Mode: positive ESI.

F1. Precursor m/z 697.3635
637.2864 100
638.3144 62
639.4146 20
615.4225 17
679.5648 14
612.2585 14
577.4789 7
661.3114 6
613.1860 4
Unassigned. Eluted at 585 s.

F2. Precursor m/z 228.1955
175.1481 100 C13H19+ loss of 2 H2O + NH3
193.1587 58 C13H21O+ loss of H2O + NH3
210.1853 54 C13H24NO+ loss of H2O
228.1959 53 precursor
109.1010 48 C8H13+ loss of C5H13NO2
95.0852 48 C7H11+ loss of C6H15NO2
211.1693 28 C13H23O2+ loss of NH3
97.1009 18 C7H13+ loss of C6H13NO2
133.1012 17 C10H13+ loss of C3H13NO2
151.1482 14 C11H19+ loss of C2H7NO2
119.0855 12 C9H11+ loss of C4H15NO2
137.0961 11
147.1168 10 C11H15+ loss of C2H11NO2
149.1325 8 C11H17+ loss of C2H9NO2
111.0803 8 C7H11O+ loss of C6H15NO
123.1167 7 C9H15+ loss of C4H11NO2
135.1168 7 C10H15+ loss of C3H11NO2
151.1117 6 C10H15O+ loss of C3H11NO
Ion formula C13H26NO2+; adduct and structure open. Likely class: Fatty Acyls. Eluted at 593 s.

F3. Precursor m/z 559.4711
559.4728 100 precursor
541.4616 11 C36H61O3+ loss of H2O
523.4507 5 C36H59O2+ loss of 2 H2O
447.3466 3 C28H47O4+ loss of C8H16
417.3717 3 C28H49O2+ loss of C8H14O2
319.2631 3 C21H35O2+
305.2475 3 C20H33O2+
403.3576 2 C27H47O2+ loss of C9H16O2
461.3629 2 C29H49O4+ loss of C7H14
279.2316 2 C18H31O2+
475.3784 2 C30H51O4+ loss of C6H12
291.2319 2 C19H31O2+
431.3883 2 C29H51O2+ loss of C7H12O2
333.2785 2 C22H37O2+
277.2159 2 C18H29O2+
389.3418 2 C26H45O2+ loss of C10H18O2
95.0853 2 C7H11+
265.2152 2 C17H29O2+
Ion formula C36H63O4+; adduct and structure open. Eluted at 603 s.

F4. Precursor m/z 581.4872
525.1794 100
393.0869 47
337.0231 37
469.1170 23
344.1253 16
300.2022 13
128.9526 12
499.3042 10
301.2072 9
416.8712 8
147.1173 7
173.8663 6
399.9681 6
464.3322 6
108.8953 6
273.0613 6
No confident match or formula. Eluted at 612 s.

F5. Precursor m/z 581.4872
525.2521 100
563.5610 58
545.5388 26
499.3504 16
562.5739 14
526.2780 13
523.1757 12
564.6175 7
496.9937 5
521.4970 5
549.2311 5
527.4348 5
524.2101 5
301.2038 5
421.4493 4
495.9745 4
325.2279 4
Not annotated. Eluted at 613 s.

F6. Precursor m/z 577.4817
559.4717 100 C36H63O4+ loss of H2O
541.4622 45 C36H61O3+ loss of 2 H2O
95.0853 24 C7H11+
391.3569 19 C26H47O2+ loss of C10H18O3
97.1010 19 C7H13+
523.4498 18 C36H59O2+ loss of 3 H2O
109.1010 17 C8H13+
279.2320 16 C18H31O2+
297.2020 15
519.3334 15
405.3726 14 C27H49O2+ loss of C9H16O3
125.0961 13 C8H13O+
293.2480 12 C19H33O2+
123.1165 11 C9H15+
121.1011 10 C9H13+
265.2155 9 C17H29O2+
296.1717 9
171.1014 9 C9H15O3+
Ion formula C36H65O5+; adduct and structure open. Eluted at 619 s.

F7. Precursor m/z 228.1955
175.1480 100 C13H19+ loss of 2 H2O + NH3
210.1852 66 C13H24NO+ loss of H2O
228.1957 58 precursor
193.1587 57 C13H21O+ loss of H2O + NH3
95.0852 52 C7H11+ loss of C6H15NO2
109.1009 51 C8H13+ loss of C5H13NO2
211.1691 25 C13H23O2+ loss of NH3
97.1009 19 C7H13+ loss of C6H13NO2
133.1012 16 C10H13+ loss of C3H13NO2
151.1481 14 C11H19+ loss of C2H7NO2
119.0854 13 C9H11+ loss of C4H15NO2
137.0959 12
147.1168 11 C11H15+ loss of C2H11NO2
123.1166 8 C9H15+ loss of C4H11NO2
149.1326 7 C11H17+ loss of C2H9NO2
111.0803 7 C7H11O+ loss of C6H15NO
135.1168 7 C10H15+ loss of C3H11NO2
93.0695 6 C7H9+ loss of C6H17NO2
Ion formula C13H26NO2+; adduct and structure open. Likely class: Fatty Acyls. Eluted at 627 s.

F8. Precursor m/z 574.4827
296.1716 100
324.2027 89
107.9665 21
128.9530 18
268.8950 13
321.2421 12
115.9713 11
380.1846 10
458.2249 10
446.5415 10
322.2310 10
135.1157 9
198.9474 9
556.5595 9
Unassigned. Eluted at 658 s.

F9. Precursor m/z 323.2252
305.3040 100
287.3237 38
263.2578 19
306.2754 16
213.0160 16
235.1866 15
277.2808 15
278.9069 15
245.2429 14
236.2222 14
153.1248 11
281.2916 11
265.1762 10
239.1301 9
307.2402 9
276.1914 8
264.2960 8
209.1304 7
No confident match or formula. Eluted at 662 s.

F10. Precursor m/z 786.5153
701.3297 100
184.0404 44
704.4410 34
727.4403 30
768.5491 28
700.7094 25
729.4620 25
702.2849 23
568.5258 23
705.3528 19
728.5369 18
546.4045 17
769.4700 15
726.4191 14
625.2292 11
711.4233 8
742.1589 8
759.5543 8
No confident match or formula. Eluted at 674 s.

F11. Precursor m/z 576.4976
279.2317 100 C18H31O2+
95.0852 55 C7H11+
559.4716 41 C36H63O4+ loss of NH3
128.9538 31
137.1324 29 C10H17+
109.1009 27 C8H13+
295.2233 24
558.5539 19
209.1524 16 C13H21O2+
123.1169 15 C9H15+
541.4555 15
133.0854 15
558.4498 15
151.1483 15 C11H19+
296.2269 12
173.1328 11 C13H17+
361.0189 11
296.1714 10
Ion formula C36H66NO4+; adduct and structure open. Eluted at 705 s.

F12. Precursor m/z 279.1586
149.0232 100 C8H5O3+ loss of C8H18O
95.0852 24 C7H11+ loss of C9H12O4
123.1166 14 C9H15+ loss of C7H8O4
109.1009 14 C8H13+ loss of C8H10O4
137.1323 12 C10H17+ loss of C6H6O4
173.1321 7 C13H17+ loss of C3H6O4
261.2209 6
135.1169 6 C10H15+ loss of C6H8O4
209.1539 5 C13H21O2+ loss of C3H2O2
223.1681 5 C14H23O2+ loss of C2O2
262.1798 4
Ion formula C16H23O4+; adduct and structure open. Likely class: Benzene and substituted derivatives. Eluted at 710 s.

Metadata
Organism or sample type: Homo sapiens
MS platform: LTQ Velos ETD
Method: LC-MS/MS lipidomics positive mode
Material: blood plasma
Clinical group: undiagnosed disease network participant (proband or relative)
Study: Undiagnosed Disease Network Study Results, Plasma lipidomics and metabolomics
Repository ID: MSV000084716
